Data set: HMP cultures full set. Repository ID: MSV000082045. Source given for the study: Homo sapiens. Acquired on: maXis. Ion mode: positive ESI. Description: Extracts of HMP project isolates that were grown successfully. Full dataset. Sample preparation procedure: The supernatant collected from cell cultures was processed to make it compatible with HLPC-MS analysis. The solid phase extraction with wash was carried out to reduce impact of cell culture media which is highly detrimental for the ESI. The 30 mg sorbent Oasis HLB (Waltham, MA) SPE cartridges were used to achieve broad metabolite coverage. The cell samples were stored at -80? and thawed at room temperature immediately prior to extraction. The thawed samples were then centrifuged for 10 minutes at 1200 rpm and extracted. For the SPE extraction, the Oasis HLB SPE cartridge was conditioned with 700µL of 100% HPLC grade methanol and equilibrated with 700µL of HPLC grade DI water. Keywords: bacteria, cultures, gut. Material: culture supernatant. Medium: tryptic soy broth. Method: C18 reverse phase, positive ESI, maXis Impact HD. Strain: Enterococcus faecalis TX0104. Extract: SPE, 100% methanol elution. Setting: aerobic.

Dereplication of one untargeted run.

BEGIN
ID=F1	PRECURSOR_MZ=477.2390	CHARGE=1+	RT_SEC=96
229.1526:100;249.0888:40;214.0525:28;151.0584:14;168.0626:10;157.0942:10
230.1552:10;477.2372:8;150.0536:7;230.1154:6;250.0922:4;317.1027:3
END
C20H37N4O7S+; most likely C20H36N4O7S as [M+H]+. No structure assigned. Estimated probability 0.90.
Structure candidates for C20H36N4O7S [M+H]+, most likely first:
- 0.08 CCC(C)C(NC(=O)C1CCCN1C(=O)C(CCS(C)=O)NC(=O)C(N)C(C)O)C(=O)O (in silico)
- 0.03 CC(C)CC(NC(=O)C1CCCN1C(=O)C(CCS(C)=O)NC(=O)C(N)C(C)O)C(=O)O (in silico)
- 0.89 none of these
Peaks:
- m/z 150.0536 C8H8NO2+
- m/z 214.0525 C9H12NO3S+
- m/z 229.1526 C11H21N2O3+
- m/z 477.2372 precursor

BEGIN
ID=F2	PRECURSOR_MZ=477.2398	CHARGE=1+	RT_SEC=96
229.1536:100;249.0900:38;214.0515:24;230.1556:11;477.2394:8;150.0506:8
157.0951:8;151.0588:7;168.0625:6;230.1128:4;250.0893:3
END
Composition C20H37N4O7S+; not identified further. Estimated probability 0.95.
Peaks:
- m/z 150.0506 C3H8N3O4+
- m/z 151.0588 C5H11O5+
- m/z 229.1536 C11H21N2O3+
- m/z 477.2394 precursor

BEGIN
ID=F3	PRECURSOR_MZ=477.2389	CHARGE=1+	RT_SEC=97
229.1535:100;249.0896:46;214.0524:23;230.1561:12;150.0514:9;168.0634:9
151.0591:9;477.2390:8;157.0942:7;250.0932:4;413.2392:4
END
C20H37N4O7S+; most likely C20H36N4O7S as [M+H]+. No structure assigned. Estimated probability 0.92.
Structure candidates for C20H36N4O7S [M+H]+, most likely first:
- 0.08 CCC(C)C(NC(=O)C1CCCN1C(=O)C(CCS(C)=O)NC(=O)C(N)C(C)O)C(=O)O (in silico)
- 0.03 CC(C)CC(NC(=O)C1CCCN1C(=O)C(CCS(C)=O)NC(=O)C(N)C(C)O)C(=O)O (in silico)
- 0.89 none of these
Peaks:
- m/z 150.0514 C3H8N3O4+
- m/z 151.0591 C5H11O5+
- m/z 214.0524 C9H12NO3S+
- m/z 229.1535 C11H21N2O3+
- m/z 477.2390 precursor

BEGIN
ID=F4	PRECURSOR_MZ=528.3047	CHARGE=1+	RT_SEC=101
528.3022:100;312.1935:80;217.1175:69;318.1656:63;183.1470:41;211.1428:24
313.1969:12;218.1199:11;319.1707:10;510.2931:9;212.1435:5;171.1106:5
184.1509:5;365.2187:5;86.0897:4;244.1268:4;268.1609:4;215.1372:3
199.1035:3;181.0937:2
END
C24H42N5O8+; most likely C24H41N5O8 as [M+H]+. No structure assigned. Estimated probability 0.98.
Structure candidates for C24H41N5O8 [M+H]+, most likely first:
- 0.08 CCC(C)C(NC(=O)C1CCCN1)C(=O)NC(C(=O)N1CCCC1C(=O)NC(C(=O)O)C(C)O)C(C)O (in silico)
- 0.05 CC(C)CC(NC(=O)C1CCCN1)C(=O)NC(C(=O)N1CCCC1C(=O)NC(C(=O)O)C(C)O)C(C)O (in silico)
- 0.87 none of these
Peaks:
- m/z 211.1428 C11H19N2O2+
- m/z 217.1175 C9H17N2O4+
- m/z 244.1268 C10H18N3O4+
- m/z 268.1609 C8H22N5O5+
- m/z 312.1935 C17H28O5+•
- m/z 318.1656 C13H24N3O6+
- m/z 510.2931 C24H40N5O7+ loss of H2O
- m/z 528.3022 precursor

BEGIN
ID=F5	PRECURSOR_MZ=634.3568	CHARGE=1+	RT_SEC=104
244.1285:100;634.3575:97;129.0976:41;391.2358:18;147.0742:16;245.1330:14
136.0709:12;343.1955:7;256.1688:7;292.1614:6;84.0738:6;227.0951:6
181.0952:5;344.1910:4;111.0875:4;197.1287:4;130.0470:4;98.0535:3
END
C30H48N7O8+; most likely C30H47N7O8 as [M+H]+. No structure assigned. Class: Carboxylic acids and derivatives. Estimated probability 0.95.
Structure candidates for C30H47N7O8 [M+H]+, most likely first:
- 0.21 CC(C)C(NC(=O)C(CCCCN)NC(=O)C(N)Cc1ccc(O)cc1)C(=O)N1CCCC1C(=O)NC(CCC(N)=O)C(=O)O (in silico)
- 0.04 CC(C)C(NC(=O)C(Cc1ccc(O)cc1)NC(=O)C(N)CCCCN)C(=O)N1CCCC1C(=O)NC(CCC(N)=O)C(=O)O (in silico)
- 0.75 none of these
Peaks:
- m/z 136.0709 C3H10N3O3+
- m/z 197.1287 C10H17N2O2+
- m/z 256.1688 C17H22NO+
- m/z 292.1614 C10H22N5O5+
- m/z 343.1955 C15H27N4O5+
- m/z 344.1910 C14H26N5O5+
- m/z 634.3575 precursor

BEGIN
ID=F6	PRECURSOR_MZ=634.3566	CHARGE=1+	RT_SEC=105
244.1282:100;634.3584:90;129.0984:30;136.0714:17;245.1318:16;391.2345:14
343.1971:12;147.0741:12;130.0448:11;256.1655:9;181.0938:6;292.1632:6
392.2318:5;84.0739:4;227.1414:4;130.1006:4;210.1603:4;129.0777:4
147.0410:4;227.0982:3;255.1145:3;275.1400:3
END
C30H48N7O8+; most likely C30H47N7O8 as [M+H]+. No structure assigned. Estimated probability 0.96.
Structure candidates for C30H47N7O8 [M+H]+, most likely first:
- 0.21 CC(C)C(NC(=O)C(CCCCN)NC(=O)C(N)Cc1ccc(O)cc1)C(=O)N1CCCC1C(=O)NC(CCC(N)=O)C(=O)O (in silico)
- 0.04 CC(C)C(NC(=O)C(Cc1ccc(O)cc1)NC(=O)C(N)CCCCN)C(=O)N1CCCC1C(=O)NC(CCC(N)=O)C(=O)O (in silico)
- 0.75 none of these
Peaks:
- m/z 136.0714 C3H10N3O3+
- m/z 227.1414 C16H19O+
- m/z 256.1655 C12H22N3O3+
- m/z 343.1971 C15H27N4O5+
- m/z 392.2318 C24H30N3O2+
- m/z 634.3584 precursor

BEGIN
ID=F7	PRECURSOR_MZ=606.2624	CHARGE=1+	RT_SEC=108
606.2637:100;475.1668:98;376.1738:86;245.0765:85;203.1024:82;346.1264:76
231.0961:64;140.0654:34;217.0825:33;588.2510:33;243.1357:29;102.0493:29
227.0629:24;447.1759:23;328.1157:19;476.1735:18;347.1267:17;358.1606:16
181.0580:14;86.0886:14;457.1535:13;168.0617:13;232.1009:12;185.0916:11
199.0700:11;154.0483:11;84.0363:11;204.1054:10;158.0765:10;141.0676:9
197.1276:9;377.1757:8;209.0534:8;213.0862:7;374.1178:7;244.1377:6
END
C24H40N5O13+; most likely C24H39N5O13 as [M+H]+. No structure assigned. Estimated probability 0.96.
Structure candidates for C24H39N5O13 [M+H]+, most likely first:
- 0.06 CCC(C)C(NC(=O)C(CCC(=O)O)NC(=O)C(CC(=O)O)NC(=O)C(CCC(=O)O)NC(=O)C(N)C(C)O)C(=O)O (in silico)
- 0.04 CC(C)CC(NC(=O)C(CCC(=O)O)NC(=O)C(CC(=O)O)NC(=O)C(CCC(=O)O)NC(=O)C(N)C(C)O)C(=O)O (in silico)
- 0.90 none of these
Peaks:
- m/z 168.0617 C3H10N3O5+
- m/z 185.0916 C8H13N2O3+
- m/z 197.1276 C10H17N2O2+
- m/z 199.0700 C8H11N2O4+
- m/z 203.1024 C8H15N2O4+
- m/z 213.0862 C9H13N2O4+
- m/z 217.0825 C8H13N2O5+
- m/z 231.0961 C9H15N2O5+
- m/z 245.0765 C9H13N2O6+
- m/z 328.1157 C18H18NO5+
- m/z 346.1264 C15H22O9+•
- m/z 347.1267 C10H23N2O11+
- m/z 358.1606 C15H24N3O7+
- m/z 374.1178 C14H20N3O9+
- m/z 376.1738 C20H26NO6+
- m/z 447.1759 C22H27N2O8+ loss of C2H13N3O5
- m/z 457.1535 C18H25N4O10+ loss of C6H15NO3
- m/z 588.2510 C24H38N5O12+ loss of H2O
- m/z 606.2637 precursor

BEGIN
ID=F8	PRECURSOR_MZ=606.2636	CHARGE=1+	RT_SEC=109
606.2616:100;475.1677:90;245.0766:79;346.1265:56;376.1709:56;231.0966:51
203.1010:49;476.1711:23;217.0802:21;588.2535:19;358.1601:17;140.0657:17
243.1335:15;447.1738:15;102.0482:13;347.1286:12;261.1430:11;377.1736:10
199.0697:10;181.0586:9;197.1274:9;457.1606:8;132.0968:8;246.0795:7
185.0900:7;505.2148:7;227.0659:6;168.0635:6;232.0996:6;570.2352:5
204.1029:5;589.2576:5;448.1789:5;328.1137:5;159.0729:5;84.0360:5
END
C24H40N5O13+; most likely C24H39N5O13 as [M+H]+. No structure assigned. Estimated probability 0.98.
Peaks:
- m/z 197.1274 C10H17N2O2+
- m/z 199.0697 C8H11N2O4+
- m/z 203.1010 C8H15N2O4+
- m/z 217.0802 C8H13N2O5+
- m/z 227.0659 C9H11N2O5+
- m/z 231.0966 C9H15N2O5+
- m/z 243.1335 C11H19N2O4+
- m/z 245.0766 C9H13N2O6+
- m/z 261.1430 C11H21N2O5+
- m/z 328.1137 C13H18N3O7+
- m/z 346.1265 C15H22O9+•
- m/z 358.1601 C15H24N3O7+
- m/z 376.1709 C15H26N3O8+
- m/z 457.1606 C23H25N2O8+ loss of CH15N3O5
- m/z 505.2148 C20H33N4O11+ loss of C4H7NO2
- m/z 570.2352 C24H36N5O11+ loss of 2 H2O
- m/z 588.2535 C24H38N5O12+ loss of H2O
- m/z 606.2616 precursor

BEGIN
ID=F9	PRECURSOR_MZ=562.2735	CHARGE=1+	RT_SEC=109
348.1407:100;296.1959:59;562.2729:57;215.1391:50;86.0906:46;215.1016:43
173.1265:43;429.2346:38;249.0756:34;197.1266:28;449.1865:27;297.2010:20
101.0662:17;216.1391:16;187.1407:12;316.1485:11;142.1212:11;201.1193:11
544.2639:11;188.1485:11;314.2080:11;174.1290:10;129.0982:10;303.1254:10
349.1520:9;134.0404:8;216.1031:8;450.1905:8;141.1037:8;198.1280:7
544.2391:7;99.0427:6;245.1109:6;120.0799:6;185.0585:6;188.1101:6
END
C23H40N5O11+; most likely C23H39N5O11 as [M+H]+. No structure assigned. Class: Carboxylic acids and derivatives. Estimated probability 0.95.
Peaks:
- m/z 120.0799 C8H10N+
- m/z 185.0585 C12H9O2+
- m/z 215.1016 C9H15N2O4+
- m/z 215.1391 C10H19N2O3+
- m/z 216.1391 C14H18NO+
- m/z 296.1959 C15H26N3O3+
- m/z 316.1485 C13H22N3O6+
- m/z 348.1407 C13H22N3O8+
- m/z 449.1865 C17H29N4O10+ loss of C6H11NO
- m/z 544.2639 C23H38N5O10+ loss of H2O
- m/z 562.2729 precursor

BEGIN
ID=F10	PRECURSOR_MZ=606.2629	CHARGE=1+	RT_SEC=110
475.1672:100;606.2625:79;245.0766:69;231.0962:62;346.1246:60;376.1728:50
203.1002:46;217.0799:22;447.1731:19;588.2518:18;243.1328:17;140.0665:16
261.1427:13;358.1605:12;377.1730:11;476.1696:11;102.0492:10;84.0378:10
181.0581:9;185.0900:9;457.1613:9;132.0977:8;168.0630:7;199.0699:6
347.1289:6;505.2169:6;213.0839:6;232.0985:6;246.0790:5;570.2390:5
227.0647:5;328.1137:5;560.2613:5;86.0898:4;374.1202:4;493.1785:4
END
C24H40N5O13+; most likely C24H39N5O13 as [M+H]+. No structure assigned. Estimated probability 0.98.
Peaks:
- m/z 199.0699 C8H11N2O4+
- m/z 227.0647 C9H11N2O5+
- m/z 231.0962 C9H15N2O5+
- m/z 243.1328 C11H19N2O4+
- m/z 245.0766 C9H13N2O6+
- m/z 261.1427 C11H21N2O5+
- m/z 328.1137 C13H18N3O7+
- m/z 346.1246 C13H20N3O8+
- m/z 358.1605 C15H24N3O7+
- m/z 374.1202 C14H20N3O9+
- m/z 457.1613 C23H25N2O8+ loss of CH15N3O5
- m/z 570.2390 C24H36N5O11+ loss of 2 H2O
- m/z 588.2518 C24H38N5O12+ loss of H2O
- m/z 606.2625 precursor

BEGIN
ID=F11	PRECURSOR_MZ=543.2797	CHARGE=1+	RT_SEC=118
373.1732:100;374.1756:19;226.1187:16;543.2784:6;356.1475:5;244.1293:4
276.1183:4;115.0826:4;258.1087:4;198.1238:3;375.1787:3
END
C23H39N6O9+; most likely C23H38N6O9 as [M+H]+. No structure assigned. Estimated probability 0.99.
Structure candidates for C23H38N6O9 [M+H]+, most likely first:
- 0.12 CCC(C)C(NC(=O)CN)C(=O)N1CCCC1C(=O)NC(CCC(N)=O)C(=O)NC(CCC(=O)O)C(=O)O (in silico)
- 0.09 CC(C)CC(NC(=O)CN)C(=O)N1CCCC1C(=O)NC(CCC(N)=O)C(=O)NC(CCC(=O)O)C(=O)O (in silico)
- 0.79 none of these
Peaks:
- m/z 226.1187 C10H16N3O3+
- m/z 356.1475 C20H22NO5+ loss of C3H17N5O4
- m/z 543.2784 precursor

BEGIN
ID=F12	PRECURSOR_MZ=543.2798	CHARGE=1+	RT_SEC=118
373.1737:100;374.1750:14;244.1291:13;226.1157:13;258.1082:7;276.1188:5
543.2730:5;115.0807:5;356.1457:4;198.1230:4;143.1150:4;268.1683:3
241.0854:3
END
C23H39N6O9+; most likely C23H38N6O9 as [M+H]+. No structure assigned. Estimated probability 0.97.
Structure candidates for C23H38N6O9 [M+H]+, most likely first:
- 0.12 CCC(C)C(NC(=O)CN)C(=O)N1CCCC1C(=O)NC(CCC(N)=O)C(=O)NC(CCC(=O)O)C(=O)O (in silico)
- 0.09 CC(C)CC(NC(=O)CN)C(=O)N1CCCC1C(=O)NC(CCC(N)=O)C(=O)NC(CCC(=O)O)C(=O)O (in silico)
- 0.79 none of these
Peaks:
- m/z 198.1230 C9H16N3O2+
- m/z 244.1291 C10H18N3O4+
- m/z 258.1082 C10H16N3O5+
- m/z 276.1188 C10H18N3O6+
- m/z 373.1737 C20H25N2O5+ loss of C3H14N4O4
- m/z 543.2730 precursor

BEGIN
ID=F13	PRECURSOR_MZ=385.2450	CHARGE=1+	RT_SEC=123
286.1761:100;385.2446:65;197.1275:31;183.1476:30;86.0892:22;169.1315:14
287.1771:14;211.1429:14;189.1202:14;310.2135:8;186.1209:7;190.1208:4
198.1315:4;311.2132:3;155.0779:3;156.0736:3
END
C18H33N4O5+; most likely C18H32N4O5 as [M+H]+. No structure assigned. Estimated probability 0.97.
Structure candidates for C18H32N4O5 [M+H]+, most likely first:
- 0.07 CC(C)CC(NC(=O)C1CCCN1C(=O)C(N)C(C)C)C(=O)NCC(=O)O (in silico)
- 0.04 CCC(C)C(NC(=O)C1CCCN1C(=O)C(N)C(C)C)C(=O)NCC(=O)O (in silico)
- 0.89 none of these
Peaks:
- m/z 183.1476 C10H19N2O+
- m/z 197.1275 C10H17N2O2+ loss of C8H16N2O3
- m/z 211.1429 C11H19N2O2+ loss of C7H14N2O3
- m/z 286.1761 C13H24N3O4+ loss of C5H9NO
- m/z 385.2446 precursor

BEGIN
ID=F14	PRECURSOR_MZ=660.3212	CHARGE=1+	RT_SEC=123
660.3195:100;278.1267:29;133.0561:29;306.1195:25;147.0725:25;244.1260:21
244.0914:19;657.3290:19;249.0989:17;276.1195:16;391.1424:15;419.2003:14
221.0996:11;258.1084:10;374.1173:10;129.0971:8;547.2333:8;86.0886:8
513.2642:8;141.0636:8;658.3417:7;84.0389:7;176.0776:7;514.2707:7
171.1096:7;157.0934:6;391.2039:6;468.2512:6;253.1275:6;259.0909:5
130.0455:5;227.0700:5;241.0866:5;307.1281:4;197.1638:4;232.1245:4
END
C27H46N7O12+; most likely C27H45N7O12 as [M+H]+. No structure assigned. Class: Polypeptides. Estimated probability 0.93.
Peaks:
- m/z 197.1638 C11H21N2O+
- m/z 227.0700 C14H11O3+
- m/z 232.1245 C18H16+•
- m/z 244.0914 C9H14N3O5+
- m/z 244.1260 C5H18N5O6+
- m/z 259.0909 C10H15N2O6+
- m/z 374.1173 C14H20N3O9+
- m/z 547.2333 C21H35N6O11+ loss of C6H11NO
- m/z 660.3195 precursor

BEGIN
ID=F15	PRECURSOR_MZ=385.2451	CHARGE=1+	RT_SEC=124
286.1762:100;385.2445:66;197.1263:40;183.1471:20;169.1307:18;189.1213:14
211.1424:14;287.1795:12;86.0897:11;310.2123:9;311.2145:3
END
C18H33N4O5+; most likely C18H32N4O5 as [M+H]+. No structure assigned. Estimated probability 0.99.
Structure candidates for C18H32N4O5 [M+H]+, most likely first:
- 0.07 CC(C)CC(NC(=O)C1CCCN1C(=O)C(N)C(C)C)C(=O)NCC(=O)O (in silico)
- 0.04 CCC(C)C(NC(=O)C1CCCN1C(=O)C(N)C(C)C)C(=O)NCC(=O)O (in silico)
- 0.89 none of these
Peaks:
- m/z 197.1263 C10H17N2O2+ loss of C8H16N2O3
- m/z 211.1424 C11H19N2O2+ loss of C7H14N2O3
- m/z 286.1762 C13H24N3O4+ loss of C5H9NO
- m/z 310.2123 C16H28N3O3+ loss of C2H5NO2
- m/z 385.2445 precursor

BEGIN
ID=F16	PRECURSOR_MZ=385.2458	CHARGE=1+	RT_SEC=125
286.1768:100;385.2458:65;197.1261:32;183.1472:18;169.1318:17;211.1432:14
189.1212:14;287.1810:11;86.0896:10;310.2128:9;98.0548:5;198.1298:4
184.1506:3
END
C18H33N4O5+; most likely C18H32N4O5 as [M+H]+. No structure assigned. Estimated probability 0.99.
Structure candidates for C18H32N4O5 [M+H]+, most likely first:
- 0.07 CC(C)CC(NC(=O)C1CCCN1C(=O)C(N)C(C)C)C(=O)NCC(=O)O (in silico)
- 0.04 CCC(C)C(NC(=O)C1CCCN1C(=O)C(N)C(C)C)C(=O)NCC(=O)O (in silico)
- 0.89 none of these
Peaks:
- m/z 169.1318 C9H17N2O+
- m/z 211.1432 C11H19N2O2+ loss of C7H14N2O3
- m/z 310.2128 C16H28N3O3+ loss of C2H5NO2
- m/z 385.2458 precursor

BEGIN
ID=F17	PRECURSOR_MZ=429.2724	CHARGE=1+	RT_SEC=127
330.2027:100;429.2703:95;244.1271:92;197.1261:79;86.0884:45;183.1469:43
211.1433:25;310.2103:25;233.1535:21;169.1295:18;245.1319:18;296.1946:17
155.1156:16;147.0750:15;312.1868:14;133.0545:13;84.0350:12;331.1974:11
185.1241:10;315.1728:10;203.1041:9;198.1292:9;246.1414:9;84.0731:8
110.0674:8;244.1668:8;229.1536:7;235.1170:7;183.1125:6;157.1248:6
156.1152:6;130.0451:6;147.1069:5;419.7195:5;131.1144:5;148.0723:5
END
Composition C20H37N4O6+; not identified further. Estimated probability 0.94.
Peaks:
- m/z 147.0750 C5H11N2O3+
- m/z 183.1125 C9H15N2O2+
- m/z 211.1433 C11H19N2O2+
- m/z 229.1536 C11H21N2O3+
- m/z 233.1535 C15H21O2+ loss of C5H16N4O4
- m/z 244.1271 C10H18N3O4+ loss of C10H19NO2
- m/z 296.1946 C15H26N3O3+ loss of C5H11NO3
- m/z 310.2103 C16H28N3O3+ loss of C4H9NO3
- m/z 331.1974 C14H27N4O5+ loss of C6H10O
- m/z 429.2703 precursor

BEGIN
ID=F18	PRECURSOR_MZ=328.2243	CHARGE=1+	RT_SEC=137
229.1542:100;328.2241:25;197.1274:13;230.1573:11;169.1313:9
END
C16H30N3O4+; most likely C16H29N3O4 as [M+H]+. No structure assigned. Estimated probability 0.99.
Structure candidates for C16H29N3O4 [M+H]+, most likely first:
- 0.50 Diprotin B, CC(C)CC(NC(=O)C1CCCN1C(=O)C(N)C(C)C)C(=O)O
- 0.31 CCC(C)C(NC(=O)C1CCCN1C(=O)C(N)C(C)C)C(=O)O
- 0.19 none of these
Peaks:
- m/z 197.1274 C10H17N2O2+ loss of C6H13NO2
- m/z 229.1542 C11H21N2O3+ loss of C5H9NO
- m/z 328.2241 precursor
